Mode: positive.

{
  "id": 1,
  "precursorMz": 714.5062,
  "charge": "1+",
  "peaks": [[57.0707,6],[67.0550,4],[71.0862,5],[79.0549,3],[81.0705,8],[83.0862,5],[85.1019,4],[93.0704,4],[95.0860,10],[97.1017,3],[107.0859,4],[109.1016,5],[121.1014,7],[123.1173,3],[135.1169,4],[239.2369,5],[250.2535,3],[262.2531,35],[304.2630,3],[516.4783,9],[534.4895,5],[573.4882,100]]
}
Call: Fragments are those of a phosphatidylethanolamine. Mass fits PE 34:3, C39H72NO8P, as [M+H]+. Sum composition; the individual chains are not resolved. Retention time: 482 s.
Annotated peaks: 573.4882 C37H65O4+ (loss of C2H8NO4P); 534.4895 C34H64NO3+ (loss of C5H9O5P); 516.4783 C34H62NO2+ (loss of C5H11O6P); 262.2531 C18H32N+; 239.2369 C16H31O+; 135.1169 C10H15+; 121.1014 C9H13+; 109.1016 C8H13+; 107.0859 C8H11+; 95.0860 C7H11+; 93.0704 C7H9+; 85.1019 C6H13+; 83.0862 C6H11+; 81.0705 C6H9+; 71.0862 C5H11+; 67.0550 C5H7+; 57.0707 C4H9+

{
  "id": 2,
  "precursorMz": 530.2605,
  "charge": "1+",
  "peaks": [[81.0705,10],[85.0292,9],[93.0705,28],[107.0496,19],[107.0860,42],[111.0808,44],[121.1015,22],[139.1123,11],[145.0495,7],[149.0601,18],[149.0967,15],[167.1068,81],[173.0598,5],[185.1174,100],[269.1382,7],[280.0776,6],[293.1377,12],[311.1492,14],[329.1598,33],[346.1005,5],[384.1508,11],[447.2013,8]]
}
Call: Likely formula C25H36O11 ([M+NH4]+, ion C25H40NO11+). Confidence 0.97. Retention time: 286 s.
Annotated peaks: 447.2013 C24H31O8+ (loss of CH9NO3); 384.1508 C14H26NO11+ (loss of C11H14); 329.1598 C16H25O7+; 311.1492 C16H23O6+; 293.1377 C16H21O5+; 269.1382 C14H21O5+; 185.1174 C10H17O3+; 173.0598 C11H9O2+; 167.1068 C10H15O2+; 149.0967 C10H13O+; 149.0601 C9H9O2+; 145.0495 C6H9O4+; 139.1123 C9H15O+; 121.1015 C9H13+; 111.0808 C7H11O+; 107.0860 C8H11+; 107.0496 C7H7O+; 93.0705 C7H9+; 85.0292 C4H5O2+; 81.0705 C6H9+

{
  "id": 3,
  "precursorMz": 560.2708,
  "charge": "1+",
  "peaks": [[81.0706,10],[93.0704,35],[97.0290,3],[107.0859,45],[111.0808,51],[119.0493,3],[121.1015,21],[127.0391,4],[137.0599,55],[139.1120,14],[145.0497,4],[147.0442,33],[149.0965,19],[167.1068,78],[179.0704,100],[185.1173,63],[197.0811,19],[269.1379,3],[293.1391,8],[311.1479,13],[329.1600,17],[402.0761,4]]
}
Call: Likely formula C26H38O12 ([M+NH4]+, ion C26H42NO12+). Confidence 0.99. Retention time: 286 s.
Annotated peaks: 329.1600 C16H25O7+; 311.1479 C16H23O6+; 293.1391 C16H21O5+; 197.0811 C10H13O4+; 185.1173 C10H17O3+; 179.0704 C10H11O3+; 167.1068 C10H15O2+; 149.0965 C10H13O+; 147.0442 C9H7O2+; 139.1120 C9H15O+; 137.0599 C8H9O2+; 127.0391 C6H7O3+; 121.1015 C9H13+; 111.0808 C7H11O+; 107.0859 C8H11+; 93.0704 C7H9+; 81.0706 C6H9+

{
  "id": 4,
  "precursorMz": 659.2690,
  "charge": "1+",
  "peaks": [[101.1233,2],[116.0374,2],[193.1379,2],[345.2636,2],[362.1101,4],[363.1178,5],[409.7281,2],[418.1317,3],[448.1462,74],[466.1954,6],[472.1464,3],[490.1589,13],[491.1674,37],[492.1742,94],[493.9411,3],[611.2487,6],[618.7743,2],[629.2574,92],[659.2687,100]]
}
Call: Unassigned. Retention time: 296 s.

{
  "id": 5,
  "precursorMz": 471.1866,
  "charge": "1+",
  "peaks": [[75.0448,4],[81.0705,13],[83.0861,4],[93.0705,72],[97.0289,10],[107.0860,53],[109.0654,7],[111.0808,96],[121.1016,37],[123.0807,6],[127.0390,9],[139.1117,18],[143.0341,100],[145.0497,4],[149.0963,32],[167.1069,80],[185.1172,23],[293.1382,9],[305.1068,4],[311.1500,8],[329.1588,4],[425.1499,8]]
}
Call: Likely formula C22H30O11 ([M+H]+, ion C22H31O11+). Confidence 0.86. Retention time: 280 s.
Possible structures for C22H30O11 [M+H]+ (probability): C=CC(C)(O)CCC=C(C)C(=O)OCC1OC(Oc2c(CO)occc2=O)C(O)C(O)C1O (in silico): 0.06; CC(C)(O)C1CC=C(C(=O)OCC2OC(Oc3c(CO)occc3=O)C(O)C(O)C2O)CC1 (in silico): 0.05; not listed: 0.89
Annotated peaks: 311.1500 C16H23O6+ (loss of C6H8O5); 305.1068 C9H21O11+ (loss of C13H10); 293.1382 C16H21O5+ (loss of C6H10O6); 185.1172 C10H17O3+; 167.1069 C10H15O2+; 149.0963 C10H13O+; 143.0341 C6H7O4+; 139.1117 C9H15O+; 127.0390 C6H7O3+; 123.0807 C8H11O+; 121.1016 C9H13+; 111.0808 C7H11O+; 109.0654 C7H9O+; 107.0860 C8H11+; 97.0289 C5H5O2+; 93.0705 C7H9+; 81.0705 C6H9+; 75.0448 C3H7O2+

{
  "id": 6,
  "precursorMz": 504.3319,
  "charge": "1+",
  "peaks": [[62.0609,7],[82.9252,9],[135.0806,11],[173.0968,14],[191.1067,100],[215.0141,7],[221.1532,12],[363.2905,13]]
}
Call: Likely formula C29H42O6 ([M+NH4]+, ion C29H46NO6+). Likely class: Benzene and substituted derivatives. Confidence 0.92. Retention time: 483 s.
Annotated peaks: 363.2905 C23H39O3+ (loss of C6H7NO3); 221.1532 C14H21O2+; 191.1067 C12H15O2+; 173.0968 C12H13O+; 135.0806 C9H11O+

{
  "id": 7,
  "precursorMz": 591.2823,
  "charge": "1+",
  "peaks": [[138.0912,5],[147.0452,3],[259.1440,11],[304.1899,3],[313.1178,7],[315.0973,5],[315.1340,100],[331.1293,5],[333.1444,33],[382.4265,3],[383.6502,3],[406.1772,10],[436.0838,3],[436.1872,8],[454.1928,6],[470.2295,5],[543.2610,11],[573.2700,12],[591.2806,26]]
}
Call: Likely formula C32H38N4O7 ([M+H]+, ion C32H39N4O7+). Confidence 0.90. Retention time: 311 s.
Annotated peaks: 591.2806 C32H39N4O7+ precursor; 573.2700 C32H37N4O6+ (loss of H2O); 543.2610 C31H35N4O5+ (loss of CH4O2); 470.2295 C25H32N3O6+ (loss of C7H7NO); 436.1872 C24H26N3O5+ (loss of C8H13NO2); 406.1772 C23H24N3O4+ (loss of C9H15NO3); 333.1444 C17H21N2O5+; 331.1293 C17H19N2O5+; 315.1340 C17H19N2O4+; 315.0973 C16H15N2O5+; 313.1178 C17H17N2O4+; 259.1440 C15H19N2O2+; 138.0912 C8H12NO+

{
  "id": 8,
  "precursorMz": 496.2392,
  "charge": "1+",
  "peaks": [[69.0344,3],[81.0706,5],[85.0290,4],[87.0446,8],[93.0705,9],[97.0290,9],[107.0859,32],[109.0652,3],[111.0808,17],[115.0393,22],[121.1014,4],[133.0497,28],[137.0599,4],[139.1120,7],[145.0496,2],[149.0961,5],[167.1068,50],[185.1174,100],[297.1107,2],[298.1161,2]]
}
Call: Likely formula C21H34O12 ([M+NH4]+, ion C21H38NO12+). Confidence 0.99. Retention time: 278 s.
Annotated peaks: 185.1174 C10H17O3+; 167.1068 C10H15O2+; 149.0961 C10H13O+; 139.1120 C9H15O+; 137.0599 C8H9O2+; 133.0497 C5H9O4+; 115.0393 C5H7O3+; 111.0808 C7H11O+; 107.0859 C8H11+; 97.0290 C5H5O2+; 93.0705 C7H9+; 87.0446 C4H7O2+; 81.0706 C6H9+

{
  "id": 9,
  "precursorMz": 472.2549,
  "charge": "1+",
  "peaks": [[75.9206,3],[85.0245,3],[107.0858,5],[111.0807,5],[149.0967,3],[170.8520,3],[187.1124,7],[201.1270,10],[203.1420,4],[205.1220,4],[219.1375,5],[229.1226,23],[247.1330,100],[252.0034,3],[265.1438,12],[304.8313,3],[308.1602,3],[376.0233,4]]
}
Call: Likely formula C23H34O9 ([M+NH4]+, ion C23H38NO9+). Likely class: Prenol lipids. Confidence 0.96. Retention time: 275 s.
Annotated peaks: 265.1438 C15H21O4+; 247.1330 C15H19O3+; 229.1226 C15H17O2+; 219.1375 C14H19O2+; 205.1220 C13H17O2+; 201.1270 C14H17O+; 187.1124 C13H15O+; 111.0807 C7H11O+; 107.0858 C8H11+

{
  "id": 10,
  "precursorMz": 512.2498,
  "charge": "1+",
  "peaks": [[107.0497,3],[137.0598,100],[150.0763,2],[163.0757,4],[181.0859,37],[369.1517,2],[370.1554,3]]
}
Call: Likely formula C25H34O10 ([M+NH4]+, ion C25H38NO10+). Likely class: Lignan glycosides. Confidence 1.00. Retention time: 281 s.
Possible structures for C25H34O10 [M+NH4]+ (probability): Secoisolariciresinol 9-xyloside, COc1cc(CC(CO)C(COC2OCC(O)C(O)C2O)Cc2ccc(O)c(OC)c2)ccc1O: 0.06; COc1cc(CC(CO)C(CO)Cc2ccc(OC3OCC(O)C(O)C3O)c(OC)c2)ccc1O: 0.04; COc1cc(CC(CO)Oc2ccc(CCCOC3OCC(O)C(O)C3O)cc2OC)ccc1O (in silico): 0.03; COc1cc(CCCO)ccc1OC(CO)Cc1ccc(OC2OCC(O)C(O)C2O)c(OC)c1: 0.03; not listed: 0.84
Annotated peaks: 181.0859 C10H13O3+; 163.0757 C10H11O2+; 137.0598 C8H9O2+

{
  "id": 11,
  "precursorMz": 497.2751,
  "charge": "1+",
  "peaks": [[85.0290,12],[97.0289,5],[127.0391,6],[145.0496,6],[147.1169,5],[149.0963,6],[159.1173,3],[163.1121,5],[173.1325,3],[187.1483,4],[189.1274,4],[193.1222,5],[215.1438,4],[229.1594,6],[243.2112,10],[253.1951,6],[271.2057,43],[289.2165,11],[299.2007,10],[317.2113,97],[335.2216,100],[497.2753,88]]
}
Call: Tentative composition C26H41O9+. Confidence 0.82. Retention time: 328 s.
Annotated peaks: 497.2753 C26H41O9+ precursor; 335.2216 C20H31O4+ (loss of C6H10O5); 317.2113 C20H29O3+ (loss of C6H12O6); 299.2007 C20H27O2+ (loss of C6H14O7); 289.2165 C19H29O2+; 271.2057 C19H27O+; 253.1951 C19H25+; 243.2112 C18H27+; 229.1594 C16H21O+; 215.1438 C15H19O+; 193.1222 C12H17O2+; 189.1274 C13H17O+; 163.1121 C11H15O+; 149.0963 C10H13O+; 147.1169 C11H15+; 145.0496 C6H9O4+; 127.0391 C6H7O3+; 97.0289 C5H5O2+; 85.0290 C4H5O2+

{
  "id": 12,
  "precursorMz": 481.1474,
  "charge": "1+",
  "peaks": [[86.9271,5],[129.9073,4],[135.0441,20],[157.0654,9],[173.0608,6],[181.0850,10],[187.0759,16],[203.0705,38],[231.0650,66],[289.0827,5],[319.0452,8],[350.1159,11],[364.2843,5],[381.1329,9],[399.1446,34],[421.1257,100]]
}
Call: Likely formula C24H26O9 ([M+Na]+, ion C24H26NaO9+). Confidence 0.96. Retention time: 447 s.
Possible structures for C24H26O9 [M+Na]+ (probability): COc1cc(C(OC(C)=O)C2C(=O)OCC2Cc2ccc3c(c2)OCO3)cc(OC)c1OC (in silico): 0.09; COc1cc(C(OC(C)=O)C2COC(=O)C2Cc2ccc3c(c2)OCO3)cc(OC)c1OC (in silico): 0.03; not listed: 0.88
Annotated peaks: 421.1257 C22H22NaO7+ (loss of C2H4O2); 399.1446 C22H23O7+ (loss of C2H3NaO2); 350.1159 C21H18O5+•; 319.0452 C15H11O8+ (loss of C9H15NaO); 289.0827 C17H14NaO3+ (loss of C7H12O6); 231.0650 C13H11O4+; 203.0705 C12H11O3+; 187.0759 C12H11O2+; 173.0608 C11H9O2+; 157.0654 C11H9O+; 135.0441 C8H7O2+

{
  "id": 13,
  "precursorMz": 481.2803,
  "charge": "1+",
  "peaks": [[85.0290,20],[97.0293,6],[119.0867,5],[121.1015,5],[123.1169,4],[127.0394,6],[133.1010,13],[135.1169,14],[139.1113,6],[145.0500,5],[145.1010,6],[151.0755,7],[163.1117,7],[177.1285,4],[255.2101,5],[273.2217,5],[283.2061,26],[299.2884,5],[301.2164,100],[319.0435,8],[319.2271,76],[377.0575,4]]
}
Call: The ion is C26H41O8+. Confidence 0.94. Retention time: 333 s.
Annotated peaks: 319.2271 C20H31O3+ (loss of C6H10O5); 301.2164 C20H29O2+ (loss of C6H12O6); 283.2061 C20H27O+ (loss of C6H14O7); 273.2217 C19H29O+; 255.2101 C19H27+; 177.1285 C12H17O+; 163.1117 C11H15O+; 151.0755 C9H11O2+; 145.1010 C11H13+; 145.0500 C6H9O4+; 139.1113 C9H15O+; 135.1169 C10H15+; 133.1010 C10H13+; 127.0394 C6H7O3+; 123.1169 C9H15+; 121.1015 C9H13+; 97.0293 C5H5O2+; 85.0290 C4H5O2+

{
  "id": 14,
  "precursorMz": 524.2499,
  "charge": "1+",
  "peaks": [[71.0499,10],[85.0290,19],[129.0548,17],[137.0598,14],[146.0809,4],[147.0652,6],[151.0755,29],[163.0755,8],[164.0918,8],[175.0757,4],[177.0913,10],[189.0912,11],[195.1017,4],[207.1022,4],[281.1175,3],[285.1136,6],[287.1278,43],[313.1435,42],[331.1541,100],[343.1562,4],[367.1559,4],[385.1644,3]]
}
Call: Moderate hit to Icariside E4, COc1cc(C2Oc3c(OC)cc(CCCO)cc3C2CO)ccc1OC1OC(C)C(O)C(O)C1O; C26H34O10 as [M+NH4]+. The formula is firmer than the structure. Retention time: 286 s.
Annotated peaks: 331.1541 C19H23O5+ (loss of C7H15NO5); 313.1435 C19H21O4+; 287.1278 C17H19O4+; 207.1022 C12H15O3+; 195.1017 C11H15O3+; 177.0913 C11H13O2+; 175.0757 C11H11O2+; 164.0918 C6H14NO4+; 163.0755 C10H11O2+; 151.0755 C9H11O2+; 147.0652 C6H11O4+; 137.0598 C8H9O2+; 129.0548 C6H9O3+; 85.0290 C4H5O2+; 71.0499 C4H7O+

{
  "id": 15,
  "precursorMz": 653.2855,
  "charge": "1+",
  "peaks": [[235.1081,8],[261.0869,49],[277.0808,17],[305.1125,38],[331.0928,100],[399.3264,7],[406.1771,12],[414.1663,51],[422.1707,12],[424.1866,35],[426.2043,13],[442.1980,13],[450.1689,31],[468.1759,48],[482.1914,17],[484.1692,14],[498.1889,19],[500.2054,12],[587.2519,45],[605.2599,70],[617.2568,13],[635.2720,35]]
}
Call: Formula C36H39F3N2O6 ([M+H]+), rings plus double bonds: 17. No structure assigned. Retention time: 288 s.
Annotated peaks: 635.2720 C36H38F3N2O5+ (loss of H2O); 617.2568 C36H37F2NO6+•; 587.2519 C35H34F3N2O3+ (loss of CH6O3); 498.1889 C28H27F3NO4+ (loss of C8H13NO2); 450.1689 C27H23F3NO2+; 406.1771 C26H23F3N+; 261.0869 C13H13N2O4+

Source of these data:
Source: Juniperus horizontalis
MS platform: Orbitrap Fusion
Material: stem
Setting: botanical garden, adult live plants
Data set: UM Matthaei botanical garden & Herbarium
